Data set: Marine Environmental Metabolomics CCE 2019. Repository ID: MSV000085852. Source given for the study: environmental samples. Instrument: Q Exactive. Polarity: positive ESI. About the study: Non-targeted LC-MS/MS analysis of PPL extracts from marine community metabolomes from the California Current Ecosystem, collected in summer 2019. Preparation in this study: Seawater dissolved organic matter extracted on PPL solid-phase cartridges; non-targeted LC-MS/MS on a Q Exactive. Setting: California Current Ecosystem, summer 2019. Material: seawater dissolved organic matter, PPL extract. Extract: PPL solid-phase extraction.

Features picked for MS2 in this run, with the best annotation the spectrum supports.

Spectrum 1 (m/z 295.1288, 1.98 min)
(233.128, 0.074) C13H17N2O2+ (CH2O3 lost), (235.110, 0.070), (249.123, 0.098), (250.105, 0.060), (263.103, 0.063) C13H15N2O4+ (CH4O lost), (277.083, 0.072), (277.119, 0.318) C14H17N2O4+ (H2O lost), (277.154, 0.091), (278.102, 0.096), (295.130, 1.000) C14H19N2O5+ precursor.
Annotation: Composition C14H19N2O5+; not identified further.

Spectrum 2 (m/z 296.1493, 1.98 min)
(88.040, 0.181) C3H6NO2+, (97.029, 0.473) C5H5O2+ (C10H17NO3 lost), (99.044, 0.124) C5H7O2+ (C10H15NO3 lost), (103.039, 0.248) C4H7O3+ (C11H15NO2 lost), (109.029, 0.122) C6H5O2+ (C9H17NO3 lost), (127.039, 0.439) C6H7O3+ (C9H15NO2 lost), (187.060, 0.507) C8H11O5+ (C7H11N lost), (219.086, 0.134), (238.107, 0.139) C12H16NO4+ (C3H6O lost), (296.150, 1.000) C15H22NO5+ precursor.
Annotation: Composition C15H22NO5+; not identified further.

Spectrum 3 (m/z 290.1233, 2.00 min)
(84.045, 0.153) C4H6NO+, (96.045, 0.126) C5H6NO+ (C7H14O6 lost), (110.060, 0.132) C6H8NO+ (C6H12O6 lost), (126.055, 0.320) C6H8NO2+ (C6H12O5 lost), (135.044, 0.189) C8H7O2+ (C4H13NO5 lost), (138.055, 1.000) C7H8NO2+ (C5H12O5 lost), (144.065, 0.206) C6H10NO3+ (C6H10O4 lost), (168.065, 0.189) C8H10NO3+ (C4H10O4 lost), (195.066, 0.136) C10H11O4+ (C2H9NO3 lost), (255.087, 0.180) C12H15O6+ (H2O + NH3 lost).
Annotation: Composition C12H20NO7+; not identified further.

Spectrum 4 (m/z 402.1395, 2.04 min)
(275.092, 0.359) C15H15O5+ (C2H9NO5 lost), (303.087, 0.612) C16H15O6+ (CH9NO4 lost), (321.097, 0.701) C16H17O7+ (CH7NO3 lost), (321.134, 0.288), (331.081, 0.304), (339.107, 0.533), (349.092, 0.776) C17H17O8+ (2 H2O + NH3 lost), (349.129, 0.360), (367.103, 1.000) C17H19O9+ (H2O + NH3 lost), (385.112, 0.663).
Annotation: C17H24NO10+; most likely C17H20O10 as [M+NH4]+. No structure assigned.

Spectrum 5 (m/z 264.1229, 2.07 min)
(84.045, 0.088) C4H6NO+ (C10H12O3 lost), (111.045, 0.085) C6H7O2+ (C8H11NO2 lost), (126.055, 0.128) C6H8NO2+ (C8H10O2 lost), (128.071, 0.130) C6H10NO2+ (C8H8O2 lost), (196.097, 0.091) C10H14NO3+ (C4H4O lost), (214.107, 0.124) C10H16NO4+ (C4H2 lost), (218.117, 0.078) C13H16NO2+ (CH2O2 lost), (232.118, 0.117), (246.112, 0.198) C14H16NO3+ (H2O lost), (264.124, 1.000) C14H18NO4+ precursor.
Annotation: Composition C14H18NO4+; not identified further.
